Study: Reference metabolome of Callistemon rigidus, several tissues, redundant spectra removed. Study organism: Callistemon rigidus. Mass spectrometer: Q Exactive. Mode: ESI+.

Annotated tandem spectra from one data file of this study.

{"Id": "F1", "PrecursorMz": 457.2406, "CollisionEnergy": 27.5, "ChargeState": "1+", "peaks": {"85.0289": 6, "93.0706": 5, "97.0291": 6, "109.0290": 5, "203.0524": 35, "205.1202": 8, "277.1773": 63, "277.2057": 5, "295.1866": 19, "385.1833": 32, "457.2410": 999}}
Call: C21H38NaO9+; most likely C21H38O9 as [M+Na]+. No structure assigned.
Annotated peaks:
- 85.0289 = C4H5O2+
- 93.0706 = C7H9+
- 97.0291 = C5H5O2+
- 109.0290 = C6H5O2+
- 203.0524 = C6H12NaO6+
- 205.1202 = C11H18NaO2+
- 277.1773 = C15H26NaO3+
- 385.1833 = C17H30NaO8+ (C4H8O lost)
- 457.2410 = C21H38NaO9+ (precursor)

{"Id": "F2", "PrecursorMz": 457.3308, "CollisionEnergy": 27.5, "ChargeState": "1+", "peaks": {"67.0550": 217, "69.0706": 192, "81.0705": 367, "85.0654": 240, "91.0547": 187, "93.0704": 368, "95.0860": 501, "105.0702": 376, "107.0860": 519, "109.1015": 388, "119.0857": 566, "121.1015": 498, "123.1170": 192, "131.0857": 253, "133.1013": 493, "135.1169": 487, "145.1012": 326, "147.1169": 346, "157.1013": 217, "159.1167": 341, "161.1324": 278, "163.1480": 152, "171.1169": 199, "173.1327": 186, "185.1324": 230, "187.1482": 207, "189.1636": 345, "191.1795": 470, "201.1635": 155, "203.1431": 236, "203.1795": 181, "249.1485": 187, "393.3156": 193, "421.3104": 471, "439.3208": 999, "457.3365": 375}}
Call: Level 3: related to the [M+H-H2O]+ ion of Asiatic Acid, CC1CCC2(C(=O)O)CCC3(C)C(=CCC4C5(C)CC(O)C(O)C(C)(CO)C5CCC43C)C2C1C, with -CH2 (-14.0157 Da). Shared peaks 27, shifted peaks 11. Ion formula C29H45O4+. Treat the relationship as a lead only.
Annotated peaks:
- 67.0550 = C5H7+
- 69.0706 = C5H9+
- 81.0705 = C6H9+
- 91.0547 = C7H7+
- 93.0704 = C7H9+
- 95.0860 = C7H11+
- 105.0702 = C8H9+
- 107.0860 = C8H11+
- 109.1015 = C8H13+
- 119.0857 = C9H11+
- 121.1015 = C9H13+
- 131.0857 = C10H11+
- 133.1013 = C10H13+
- 135.1169 = C10H15+
- 145.1012 = C11H13+
- 147.1169 = C11H15+
- 157.1013 = C12H13+
- 159.1167 = C12H15+
- 161.1324 = C12H17+
- 163.1480 = C12H19+
- 171.1169 = C13H15+
- 173.1327 = C13H17+
- 185.1324 = C14H17+
- 187.1482 = C14H19+
- 189.1636 = C14H21+
- 191.1795 = C14H23+
- 201.1635 = C15H21+
- 203.1795 = C15H23+
- 393.3156 = C28H41O+ (CH2O2 + H2O lost)
- 421.3104 = C29H41O2+ (2 H2O lost)
- 439.3208 = C29H43O3+ (H2O lost)
- 457.3365 = C29H45O4+ (precursor)

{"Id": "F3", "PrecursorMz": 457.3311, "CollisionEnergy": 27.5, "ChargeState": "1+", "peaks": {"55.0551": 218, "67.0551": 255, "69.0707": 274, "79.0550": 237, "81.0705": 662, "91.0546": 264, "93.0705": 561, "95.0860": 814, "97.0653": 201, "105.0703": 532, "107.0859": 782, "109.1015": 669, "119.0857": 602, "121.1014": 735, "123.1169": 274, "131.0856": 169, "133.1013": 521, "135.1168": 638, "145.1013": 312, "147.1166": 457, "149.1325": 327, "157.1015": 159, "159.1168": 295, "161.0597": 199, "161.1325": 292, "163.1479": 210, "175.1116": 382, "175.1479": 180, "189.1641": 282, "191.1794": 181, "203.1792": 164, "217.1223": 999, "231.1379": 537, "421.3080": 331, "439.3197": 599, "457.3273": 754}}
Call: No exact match. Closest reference: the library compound, CC(=CCCC(C)C1CCC2(C)C3=CCC4C(C)(C)C(=O)CCC4(C)C3CCC12C)C(=O)O ([M+H]+ 455.3520), shifted by +1.9793 (+O -CH2). 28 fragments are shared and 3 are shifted. Ion C29H45O4+, neutral C29H44O4. The scaffold is a hypothesis.
Annotated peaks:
- 55.0551 = C4H7+
- 67.0551 = C5H7+
- 69.0707 = C5H9+
- 79.0550 = C6H7+
- 81.0705 = C6H9+
- 91.0546 = C7H7+
- 93.0705 = C7H9+
- 95.0860 = C7H11+
- 97.0653 = C6H9O+
- 105.0703 = C8H9+
- 107.0859 = C8H11+
- 109.1015 = C8H13+
- 119.0857 = C9H11+
- 121.1014 = C9H13+
- 123.1169 = C9H15+
- 131.0856 = C10H11+
- 133.1013 = C10H13+
- 135.1168 = C10H15+
- 145.1013 = C11H13+
- 147.1166 = C11H15+
- 149.1325 = C11H17+
- 159.1168 = C12H15+
- 161.1325 = C12H17+
- 163.1479 = C12H19+
- 175.1116 = C12H15O+
- 175.1479 = C13H19+
- 189.1641 = C14H21+
- 203.1792 = C15H23+
- 439.3197 = C29H43O3+ (H2O lost)
- 457.3273 = C29H45O4+ (precursor)

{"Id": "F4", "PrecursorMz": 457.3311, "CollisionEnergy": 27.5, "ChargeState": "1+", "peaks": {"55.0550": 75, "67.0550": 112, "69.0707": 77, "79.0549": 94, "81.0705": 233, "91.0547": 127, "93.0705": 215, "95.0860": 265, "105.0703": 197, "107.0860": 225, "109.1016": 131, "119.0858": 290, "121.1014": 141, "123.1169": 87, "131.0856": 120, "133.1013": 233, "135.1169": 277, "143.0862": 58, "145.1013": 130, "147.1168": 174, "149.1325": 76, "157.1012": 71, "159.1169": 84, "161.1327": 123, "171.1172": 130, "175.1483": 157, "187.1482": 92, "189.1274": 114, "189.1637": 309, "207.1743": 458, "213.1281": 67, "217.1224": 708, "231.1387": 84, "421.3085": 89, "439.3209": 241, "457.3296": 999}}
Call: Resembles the [M+H]+ spectrum of a known compound (CC(=CCCC(C)C1CCC2(C)C3=CCC4C(C)(C)C(=O)CCC4(C)C3CCC12C)C(=O)O, m/z 455.3520); the precursor differs by +O -CH2. 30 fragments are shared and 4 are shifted. Ion C29H45O4+, neutral C29H44O4. The formula is firmer than the structure.
Annotated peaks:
- 55.0550 = C4H7+
- 67.0550 = C5H7+
- 69.0707 = C5H9+
- 79.0549 = C6H7+
- 81.0705 = C6H9+
- 91.0547 = C7H7+
- 93.0705 = C7H9+
- 95.0860 = C7H11+
- 105.0703 = C8H9+
- 107.0860 = C8H11+
- 109.1016 = C8H13+
- 119.0858 = C9H11+
- 121.1014 = C9H13+
- 123.1169 = C9H15+
- 131.0856 = C10H11+
- 133.1013 = C10H13+
- 135.1169 = C10H15+
- 145.1013 = C11H13+
- 147.1168 = C11H15+
- 149.1325 = C11H17+
- 159.1169 = C12H15+
- 161.1327 = C12H17+
- 171.1172 = C13H15+
- 175.1483 = C13H19+
- 187.1482 = C14H19+
- 189.1274 = C13H17O+
- 189.1637 = C14H21+
- 207.1743 = C14H23O+
- 439.3209 = C29H43O3+ (H2O lost)
- 457.3296 = C29H45O4+ (precursor)

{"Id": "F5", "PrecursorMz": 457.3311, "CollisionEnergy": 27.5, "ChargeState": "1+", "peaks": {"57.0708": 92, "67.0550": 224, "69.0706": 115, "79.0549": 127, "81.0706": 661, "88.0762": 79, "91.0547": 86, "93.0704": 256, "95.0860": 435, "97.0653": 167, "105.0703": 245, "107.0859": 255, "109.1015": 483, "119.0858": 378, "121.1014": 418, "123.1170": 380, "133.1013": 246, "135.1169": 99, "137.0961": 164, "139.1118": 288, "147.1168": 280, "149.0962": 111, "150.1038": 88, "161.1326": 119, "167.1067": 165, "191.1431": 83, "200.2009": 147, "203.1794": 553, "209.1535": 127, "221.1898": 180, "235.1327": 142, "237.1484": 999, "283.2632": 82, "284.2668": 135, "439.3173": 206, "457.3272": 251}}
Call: Ion formula C29H45O4+; adduct and structure open. Likely class: Prenol lipids.
Annotated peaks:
- 57.0708 = C4H9+
- 67.0550 = C5H7+
- 69.0706 = C5H9+
- 79.0549 = C6H7+
- 81.0706 = C6H9+
- 91.0547 = C7H7+
- 93.0704 = C7H9+
- 95.0860 = C7H11+
- 97.0653 = C6H9O+
- 105.0703 = C8H9+
- 107.0859 = C8H11+
- 109.1015 = C8H13+
- 119.0858 = C9H11+
- 121.1014 = C9H13+
- 123.1170 = C9H15+
- 133.1013 = C10H13+
- 135.1169 = C10H15+
- 137.0961 = C9H13O+
- 139.1118 = C9H15O+
- 147.1168 = C11H15+
- 149.0962 = C10H13O+
- 161.1326 = C12H17+
- 167.1067 = C10H15O2+
- 191.1431 = C13H19O+
- 203.1794 = C15H23+
- 209.1535 = C13H21O2+
- 221.1898 = C15H25O+
- 235.1327 = C14H19O3+
- 237.1484 = C14H21O3+
- 283.2632 = C18H35O2+
- 457.3272 = C29H45O4+ (precursor)

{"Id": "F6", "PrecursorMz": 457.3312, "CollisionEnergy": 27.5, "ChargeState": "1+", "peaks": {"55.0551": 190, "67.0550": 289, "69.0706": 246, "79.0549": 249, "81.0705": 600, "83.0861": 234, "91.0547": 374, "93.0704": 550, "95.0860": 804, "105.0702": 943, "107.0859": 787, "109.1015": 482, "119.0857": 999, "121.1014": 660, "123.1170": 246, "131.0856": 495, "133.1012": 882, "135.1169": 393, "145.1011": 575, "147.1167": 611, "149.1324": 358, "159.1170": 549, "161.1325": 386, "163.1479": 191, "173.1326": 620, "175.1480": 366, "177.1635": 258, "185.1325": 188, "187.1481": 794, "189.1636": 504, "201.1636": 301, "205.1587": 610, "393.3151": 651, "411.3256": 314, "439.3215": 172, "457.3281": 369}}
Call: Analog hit: Asiatic Acid | CC1CCC2(C(=O)O)CCC3(C)C(=CCC4C5(C)CC(O)C(O)C(C)(CO)C5CCC43C)C2C1C | [M+H-H2O]+ | delta -14.0157 | -CH2. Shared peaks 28, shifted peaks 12. Ion formula C29H45O4+.
Annotated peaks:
- 55.0551 = C4H7+
- 67.0550 = C5H7+
- 69.0706 = C5H9+
- 79.0549 = C6H7+
- 81.0705 = C6H9+
- 91.0547 = C7H7+
- 93.0704 = C7H9+
- 95.0860 = C7H11+
- 105.0702 = C8H9+
- 107.0859 = C8H11+
- 109.1015 = C8H13+
- 119.0857 = C9H11+
- 121.1014 = C9H13+
- 131.0856 = C10H11+
- 133.1012 = C10H13+
- 135.1169 = C10H15+
- 145.1011 = C11H13+
- 147.1167 = C11H15+
- 149.1324 = C11H17+
- 159.1170 = C12H15+
- 161.1325 = C12H17+
- 163.1479 = C12H19+
- 173.1326 = C13H17+
- 175.1480 = C13H19+
- 177.1635 = C13H21+
- 185.1325 = C14H17+
- 187.1481 = C14H19+
- 189.1636 = C14H21+
- 201.1636 = C15H21+
- 205.1587 = C14H21O+
- 393.3151 = C28H41O+ (CH2O2 + H2O lost)
- 411.3256 = C28H43O2+ (CH2O2 lost)
- 439.3215 = C29H43O3+ (H2O lost)
- 457.3281 = C29H45O4+ (precursor)

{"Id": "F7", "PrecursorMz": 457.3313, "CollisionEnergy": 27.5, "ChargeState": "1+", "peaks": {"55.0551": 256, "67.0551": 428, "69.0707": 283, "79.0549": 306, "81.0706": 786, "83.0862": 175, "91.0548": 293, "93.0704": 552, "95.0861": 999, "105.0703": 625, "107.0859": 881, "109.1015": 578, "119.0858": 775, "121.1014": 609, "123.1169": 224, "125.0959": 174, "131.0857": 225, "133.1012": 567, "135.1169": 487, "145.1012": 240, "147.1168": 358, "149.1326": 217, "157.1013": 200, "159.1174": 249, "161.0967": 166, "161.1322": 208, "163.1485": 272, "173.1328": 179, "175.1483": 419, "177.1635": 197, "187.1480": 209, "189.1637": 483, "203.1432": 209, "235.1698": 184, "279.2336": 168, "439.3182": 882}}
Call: Ion formula C29H45O4+; adduct and structure open.
Annotated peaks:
- 55.0551 = C4H7+
- 67.0551 = C5H7+
- 69.0707 = C5H9+
- 79.0549 = C6H7+
- 81.0706 = C6H9+
- 83.0862 = C6H11+
- 91.0548 = C7H7+
- 93.0704 = C7H9+
- 95.0861 = C7H11+
- 105.0703 = C8H9+
- 107.0859 = C8H11+
- 109.1015 = C8H13+
- 119.0858 = C9H11+
- 121.1014 = C9H13+
- 123.1169 = C9H15+
- 125.0959 = C8H13O+
- 131.0857 = C10H11+
- 133.1012 = C10H13+
- 135.1169 = C10H15+
- 145.1012 = C11H13+
- 147.1168 = C11H15+
- 149.1326 = C11H17+
- 157.1013 = C12H13+
- 159.1174 = C12H15+
- 161.0967 = C11H13O+
- 161.1322 = C12H17+
- 163.1485 = C12H19+
- 173.1328 = C13H17+
- 175.1483 = C13H19+
- 177.1635 = C13H21+
- 187.1480 = C14H19+
- 189.1637 = C14H21+
- 203.1432 = C14H19O+
- 235.1698 = C15H23O2+

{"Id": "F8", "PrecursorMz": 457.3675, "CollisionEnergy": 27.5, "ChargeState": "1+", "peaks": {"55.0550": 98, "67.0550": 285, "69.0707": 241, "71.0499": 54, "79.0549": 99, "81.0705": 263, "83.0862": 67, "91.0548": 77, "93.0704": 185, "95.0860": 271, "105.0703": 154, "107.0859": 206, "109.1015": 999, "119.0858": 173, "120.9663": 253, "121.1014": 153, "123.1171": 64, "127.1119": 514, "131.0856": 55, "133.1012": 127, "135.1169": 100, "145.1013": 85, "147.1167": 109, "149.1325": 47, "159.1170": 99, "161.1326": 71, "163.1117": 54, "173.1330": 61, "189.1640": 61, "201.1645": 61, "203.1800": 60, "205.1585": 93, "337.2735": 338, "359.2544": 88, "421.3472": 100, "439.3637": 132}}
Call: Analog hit: Dipterocarpol | CC(C)=CCCC(C)(O)C1CCC2(C)C1CCC1C3(C)CCC(=O)C(C)(C)C3CCC12C | [M+H]+ | delta +13.9793 | +O -H2. 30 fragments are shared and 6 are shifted. Ion C30H49O3+, neutral C30H48O3. Likely change: CH2 oxidized to a carbonyl. Treat the relationship as a lead only.
Annotated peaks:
- 55.0550 = C4H7+
- 67.0550 = C5H7+
- 69.0707 = C5H9+
- 71.0499 = C4H7O+
- 79.0549 = C6H7+
- 81.0705 = C6H9+
- 83.0862 = C6H11+
- 91.0548 = C7H7+
- 93.0704 = C7H9+
- 95.0860 = C7H11+
- 105.0703 = C8H9+
- 107.0859 = C8H11+
- 109.1015 = C8H13+
- 119.0858 = C9H11+
- 121.1014 = C9H13+
- 123.1171 = C9H15+
- 127.1119 = C8H15O+
- 131.0856 = C10H11+
- 133.1012 = C10H13+
- 135.1169 = C10H15+
- 145.1013 = C11H13+
- 147.1167 = C11H15+
- 149.1325 = C11H17+
- 159.1170 = C12H15+
- 161.1326 = C12H17+
- 163.1117 = C11H15O+
- 173.1330 = C13H17+
- 189.1640 = C14H21+
- 201.1645 = C15H21+
- 203.1800 = C15H23+
- 205.1585 = C14H21O+
- 421.3472 = C30H45O+ (2 H2O lost)

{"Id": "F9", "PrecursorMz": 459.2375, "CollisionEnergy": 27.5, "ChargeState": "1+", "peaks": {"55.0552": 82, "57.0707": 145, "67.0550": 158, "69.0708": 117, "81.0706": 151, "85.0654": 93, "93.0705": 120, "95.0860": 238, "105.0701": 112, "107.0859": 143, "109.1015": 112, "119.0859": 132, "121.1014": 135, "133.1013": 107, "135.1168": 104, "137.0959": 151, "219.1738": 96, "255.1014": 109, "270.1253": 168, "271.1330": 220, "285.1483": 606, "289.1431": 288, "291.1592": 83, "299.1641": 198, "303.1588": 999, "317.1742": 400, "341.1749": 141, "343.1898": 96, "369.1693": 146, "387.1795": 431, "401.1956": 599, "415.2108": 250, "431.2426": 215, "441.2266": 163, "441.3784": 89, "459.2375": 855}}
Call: Ion formula C26H35O7+; adduct and structure open.
Annotated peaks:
- 55.0552 = C4H7+
- 57.0707 = C4H9+
- 67.0550 = C5H7+
- 69.0708 = C5H9+
- 81.0706 = C6H9+
- 85.0654 = C5H9O+
- 93.0705 = C7H9+
- 95.0860 = C7H11+
- 105.0701 = C8H9+
- 107.0859 = C8H11+
- 109.1015 = C8H13+
- 119.0859 = C9H11+
- 121.1014 = C9H13+
- 133.1013 = C10H13+
- 135.1168 = C10H15+
- 137.0959 = C9H13O+
- 219.1738 = C15H23O+
- 255.1014 = C16H15O3+
- 270.1253 = C17H18O3+•
- 271.1330 = C17H19O3+
- 285.1483 = C18H21O3+
- 289.1431 = C17H21O4+
- 291.1592 = C17H23O4+
- 299.1641 = C19H23O3+
- 303.1588 = C18H23O4+
- 317.1742 = C19H25O4+
- 341.1749 = C21H25O4+
- 343.1898 = C21H27O4+
- 369.1693 = C22H25O5+ (C4H10O2 lost)
- 387.1795 = C22H27O6+ (C4H8O lost)
- 401.1956 = C23H29O6+ (C3H6O lost)
- 415.2108 = C24H31O6+ (C2H4O lost)
- 431.2426 = C25H35O6+ (CO lost)
- 441.2266 = C26H33O6+ (H2O lost)
- 459.2375 = C26H35O7+ (precursor)

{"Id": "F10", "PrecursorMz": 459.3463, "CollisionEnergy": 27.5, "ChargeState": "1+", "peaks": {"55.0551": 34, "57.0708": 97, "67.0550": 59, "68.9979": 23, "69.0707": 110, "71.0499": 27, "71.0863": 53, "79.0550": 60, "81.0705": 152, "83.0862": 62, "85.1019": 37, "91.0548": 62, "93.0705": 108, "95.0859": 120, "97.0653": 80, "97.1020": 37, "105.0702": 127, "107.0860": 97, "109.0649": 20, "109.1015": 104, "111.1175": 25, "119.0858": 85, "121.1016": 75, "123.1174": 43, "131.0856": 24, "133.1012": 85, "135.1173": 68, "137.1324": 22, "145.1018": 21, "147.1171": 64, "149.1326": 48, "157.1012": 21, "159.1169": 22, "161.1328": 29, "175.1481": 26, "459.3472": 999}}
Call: Level 3: related to the [M+H]+ ion of Zizyberanalic acid, C=C(C)C1CCC2(C(=O)O)CCC3(C)C(CCC4C5(C)C(C=O)C(O)C(C)(C)C5CCC43C)C12, with -C (-12.0000 Da). 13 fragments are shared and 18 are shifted. Formula C29H46O4, [M+H]+. Treat the relationship as a lead only.
Annotated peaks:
- 55.0551 = C4H7+
- 57.0708 = C4H9+
- 67.0550 = C5H7+
- 69.0707 = C5H9+
- 71.0499 = C4H7O+
- 71.0863 = C5H11+
- 79.0550 = C6H7+
- 81.0705 = C6H9+
- 83.0862 = C6H11+
- 91.0548 = C7H7+
- 93.0705 = C7H9+
- 95.0859 = C7H11+
- 97.0653 = C6H9O+
- 97.1020 = C7H13+
- 105.0702 = C8H9+
- 107.0860 = C8H11+
- 109.0649 = C7H9O+
- 109.1015 = C8H13+
- 111.1175 = C8H15+
- 119.0858 = C9H11+
- 121.1016 = C9H13+
- 123.1174 = C9H15+
- 131.0856 = C10H11+
- 133.1012 = C10H13+
- 135.1173 = C10H15+
- 145.1018 = C11H13+
- 147.1171 = C11H15+
- 149.1326 = C11H17+
- 157.1012 = C12H13+
- 159.1169 = C12H15+
- 161.1328 = C12H17+
- 175.1481 = C13H19+
- 459.3472 = C29H47O4+ (precursor)

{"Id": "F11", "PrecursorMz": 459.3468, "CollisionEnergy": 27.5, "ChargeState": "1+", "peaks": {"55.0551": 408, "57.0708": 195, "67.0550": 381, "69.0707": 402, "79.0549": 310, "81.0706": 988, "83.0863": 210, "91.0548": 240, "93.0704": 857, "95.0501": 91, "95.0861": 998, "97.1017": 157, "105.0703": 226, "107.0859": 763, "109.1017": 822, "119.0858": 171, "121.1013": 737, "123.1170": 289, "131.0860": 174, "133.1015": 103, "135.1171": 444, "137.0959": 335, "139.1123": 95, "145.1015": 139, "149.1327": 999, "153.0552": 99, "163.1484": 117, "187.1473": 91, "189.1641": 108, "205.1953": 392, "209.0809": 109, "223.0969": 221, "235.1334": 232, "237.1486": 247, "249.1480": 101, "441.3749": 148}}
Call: Ion formula C29H47O4+; adduct and structure open.
Annotated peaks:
- 55.0551 = C4H7+
- 57.0708 = C4H9+
- 67.0550 = C5H7+
- 69.0707 = C5H9+
- 79.0549 = C6H7+
- 81.0706 = C6H9+
- 83.0863 = C6H11+
- 91.0548 = C7H7+
- 93.0704 = C7H9+
- 95.0501 = C6H7O+
- 95.0861 = C7H11+
- 97.1017 = C7H13+
- 105.0703 = C8H9+
- 107.0859 = C8H11+
- 109.1017 = C8H13+
- 119.0858 = C9H11+
- 121.1013 = C9H13+
- 123.1170 = C9H15+
- 131.0860 = C10H11+
- 133.1015 = C10H13+
- 135.1171 = C10H15+
- 137.0959 = C9H13O+
- 139.1123 = C9H15O+
- 145.1015 = C11H13+
- 149.1327 = C11H17+
- 153.0552 = C8H9O3+
- 163.1484 = C12H19+
- 189.1641 = C14H21+
- 205.1953 = C15H25+
- 209.0809 = C11H13O4+
- 223.0969 = C12H15O4+
- 235.1334 = C14H19O3+
- 237.1486 = C14H21O3+
- 249.1480 = C15H21O3+

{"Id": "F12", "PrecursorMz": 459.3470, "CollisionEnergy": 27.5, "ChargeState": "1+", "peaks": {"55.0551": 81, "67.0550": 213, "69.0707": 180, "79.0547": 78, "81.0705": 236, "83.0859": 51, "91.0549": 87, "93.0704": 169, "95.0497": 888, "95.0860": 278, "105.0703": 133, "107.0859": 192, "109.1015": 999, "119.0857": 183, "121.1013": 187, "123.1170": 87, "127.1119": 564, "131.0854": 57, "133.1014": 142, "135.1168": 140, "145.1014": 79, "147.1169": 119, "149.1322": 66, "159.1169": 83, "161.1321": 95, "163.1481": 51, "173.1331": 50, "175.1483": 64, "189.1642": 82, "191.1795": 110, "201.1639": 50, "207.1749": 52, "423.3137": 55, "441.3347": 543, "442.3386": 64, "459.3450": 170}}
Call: Ion formula C29H47O4+; adduct and structure open.
Annotated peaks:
- 55.0551 = C4H7+
- 67.0550 = C5H7+
- 69.0707 = C5H9+
- 79.0547 = C6H7+
- 81.0705 = C6H9+
- 83.0859 = C6H11+
- 91.0549 = C7H7+
- 93.0704 = C7H9+
- 95.0497 = C6H7O+
- 95.0860 = C7H11+
- 105.0703 = C8H9+
- 107.0859 = C8H11+
- 109.1015 = C8H13+
- 119.0857 = C9H11+
- 121.1013 = C9H13+
- 123.1170 = C9H15+
- 127.1119 = C8H15O+
- 131.0854 = C10H11+
- 133.1014 = C10H13+
- 135.1168 = C10H15+
- 145.1014 = C11H13+
- 147.1169 = C11H15+
- 149.1322 = C11H17+
- 159.1169 = C12H15+
- 161.1321 = C12H17+
- 163.1481 = C12H19+
- 173.1331 = C13H17+
- 175.1483 = C13H19+
- 189.1642 = C14H21+
- 191.1795 = C14H23+
- 201.1639 = C15H21+
- 207.1749 = C14H23O+
- 459.3450 = C29H47O4+ (precursor)

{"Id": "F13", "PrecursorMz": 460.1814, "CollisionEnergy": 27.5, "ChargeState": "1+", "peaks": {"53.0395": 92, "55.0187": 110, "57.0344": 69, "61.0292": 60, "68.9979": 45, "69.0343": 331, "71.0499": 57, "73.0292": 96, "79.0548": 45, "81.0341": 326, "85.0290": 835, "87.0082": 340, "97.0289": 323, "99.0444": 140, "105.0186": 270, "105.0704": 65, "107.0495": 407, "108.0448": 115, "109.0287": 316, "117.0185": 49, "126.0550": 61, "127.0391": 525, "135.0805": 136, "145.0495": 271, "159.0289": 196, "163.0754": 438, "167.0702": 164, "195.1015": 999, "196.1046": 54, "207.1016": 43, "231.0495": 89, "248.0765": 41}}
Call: C20H30NO11+; most likely C20H26O11 as [M+NH4]+. No structure assigned.
Annotated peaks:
- 53.0395 = C4H5+
- 55.0187 = C3H3O+
- 57.0344 = C3H5O+
- 61.0292 = C2H5O2+
- 68.9979 = C3HO2+
- 69.0343 = C4H5O+
- 71.0499 = C4H7O+
- 73.0292 = C3H5O2+
- 79.0548 = C6H7+
- 81.0341 = C5H5O+
- 85.0290 = C4H5O2+
- 87.0082 = C3H3O3+
- 97.0289 = C5H5O2+
- 99.0444 = C5H7O2+
- 105.0186 = C3H5O4+
- 105.0704 = C8H9+
- 107.0495 = C7H7O+
- 109.0287 = C6H5O2+
- 117.0185 = C4H5O4+
- 127.0391 = C6H7O3+
- 135.0805 = C9H11O+
- 145.0495 = C6H9O4+
- 159.0289 = C6H7O5+
- 163.0754 = C10H11O2+
- 167.0702 = C9H11O3+
- 195.1015 = C11H15O3+
- 207.1016 = C12H15O3+
- 231.0495 = C9H11O7+
- 248.0765 = C9H14NO7+
Ranked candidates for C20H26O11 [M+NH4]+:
- C=CCc1cc(OC)c(OC2OC(COC(=O)CC(=O)O)C(O)C(O)C2O)c(OC)c1 (in silico), p=11%
- not listed, p=89%

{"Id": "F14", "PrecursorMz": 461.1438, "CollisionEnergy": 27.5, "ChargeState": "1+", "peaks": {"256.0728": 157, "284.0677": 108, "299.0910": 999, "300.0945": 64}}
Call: C23H25O10+; most likely C23H24O10 as [M+H]+. No structure assigned. Likely class: Isoflavonoids.
Annotated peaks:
- 256.0728 = C15H12O4+•
- 284.0677 = C16H12O5+•
- 299.0910 = C17H15O5+
Ranked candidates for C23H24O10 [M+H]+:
- 6,4'-Dimethoxyisoflavone-7-glucoside, COc1ccc(-c2coc3cc(OC4OC(CO)C(O)C(O)C4O)c(OC)cc3c2=O)cc1, p=10%
- not listed, p=90%

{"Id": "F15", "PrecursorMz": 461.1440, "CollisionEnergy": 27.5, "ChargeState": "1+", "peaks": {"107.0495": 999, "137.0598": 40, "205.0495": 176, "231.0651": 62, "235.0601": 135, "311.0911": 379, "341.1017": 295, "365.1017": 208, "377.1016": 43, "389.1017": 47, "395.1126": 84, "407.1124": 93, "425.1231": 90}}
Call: C23H25O10+; most likely C23H24O10 as [M+H]+. No structure assigned.
Annotated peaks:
- 107.0495 = C7H7O+
- 137.0598 = C8H9O2+
- 205.0495 = C11H9O4+
- 231.0651 = C13H11O4+
- 235.0601 = C12H11O5+
- 311.0911 = C18H15O5+
- 341.1017 = C19H17O6+
- 365.1017 = C21H17O6+ (C2H8O4 lost)
- 377.1016 = C22H17O6+ (CH8O4 lost)
- 389.1017 = C23H17O6+ (H8O4 lost)
- 395.1126 = C22H19O7+ (CH6O3 lost)
- 407.1124 = C23H19O7+ (3 H2O lost)
- 425.1231 = C23H21O8+ (2 H2O lost)

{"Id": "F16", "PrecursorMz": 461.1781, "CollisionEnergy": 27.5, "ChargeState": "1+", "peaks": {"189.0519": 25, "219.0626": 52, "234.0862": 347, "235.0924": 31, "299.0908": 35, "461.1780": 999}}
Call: C22H30NaO9+; most likely C22H30O9 as [M+Na]+. No structure assigned.
Annotated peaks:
- 189.0519 = C9H10NaO3+
- 219.0626 = C10H12NaO4+
- 234.0862 = C11H15NaO4+•
- 461.1780 = C22H30NaO9+ (precursor)
Ranked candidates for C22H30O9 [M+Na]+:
- COc1cc(C(O)C(CO)Oc2c(OC)cc(CCCO)cc2OC)cc(OC)c1O, p=51%
- not listed, p=49%

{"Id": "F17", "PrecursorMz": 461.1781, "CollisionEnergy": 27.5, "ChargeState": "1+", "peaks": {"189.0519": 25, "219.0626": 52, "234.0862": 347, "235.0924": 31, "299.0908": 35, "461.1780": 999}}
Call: C22H30NaO9+; most likely C22H30O9 as [M+Na]+. No structure assigned.
Annotated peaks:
- 189.0519 = C9H10NaO3+
- 219.0626 = C10H12NaO4+
- 234.0862 = C11H15NaO4+•
- 461.1780 = C22H30NaO9+ (precursor)
Ranked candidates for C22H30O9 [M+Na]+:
- COc1cc(C(O)C(CO)Oc2c(OC)cc(CCCO)cc2OC)cc(OC)c1O, p=51%
- not listed, p=49%

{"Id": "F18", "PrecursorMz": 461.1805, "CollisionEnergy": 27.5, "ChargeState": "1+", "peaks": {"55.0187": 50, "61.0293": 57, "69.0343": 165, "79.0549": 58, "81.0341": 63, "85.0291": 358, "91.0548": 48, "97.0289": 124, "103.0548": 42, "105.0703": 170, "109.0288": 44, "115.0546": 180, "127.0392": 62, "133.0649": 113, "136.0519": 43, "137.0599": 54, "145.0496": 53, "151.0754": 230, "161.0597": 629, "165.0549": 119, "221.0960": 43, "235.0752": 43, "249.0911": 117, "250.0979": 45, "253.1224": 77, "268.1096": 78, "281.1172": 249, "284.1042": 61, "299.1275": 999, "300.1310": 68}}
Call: Ion formula C24H29O9+; adduct and structure open.
Annotated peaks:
- 55.0187 = C3H3O+
- 61.0293 = C2H5O2+
- 69.0343 = C4H5O+
- 79.0549 = C6H7+
- 81.0341 = C5H5O+
- 85.0291 = C4H5O2+
- 91.0548 = C7H7+
- 97.0289 = C5H5O2+
- 103.0548 = C8H7+
- 105.0703 = C8H9+
- 109.0288 = C6H5O2+
- 115.0546 = C9H7+
- 127.0392 = C6H7O3+
- 133.0649 = C9H9O+
- 137.0599 = C8H9O2+
- 145.0496 = C6H9O4+
- 151.0754 = C9H11O2+
- 161.0597 = C10H9O2+
- 165.0549 = C9H9O3+
- 221.0960 = C16H13O+
- 235.0752 = C16H11O2+
- 249.0911 = C17H13O2+
- 253.1224 = C17H17O2+
- 281.1172 = C18H17O3+
- 299.1275 = C18H19O4+
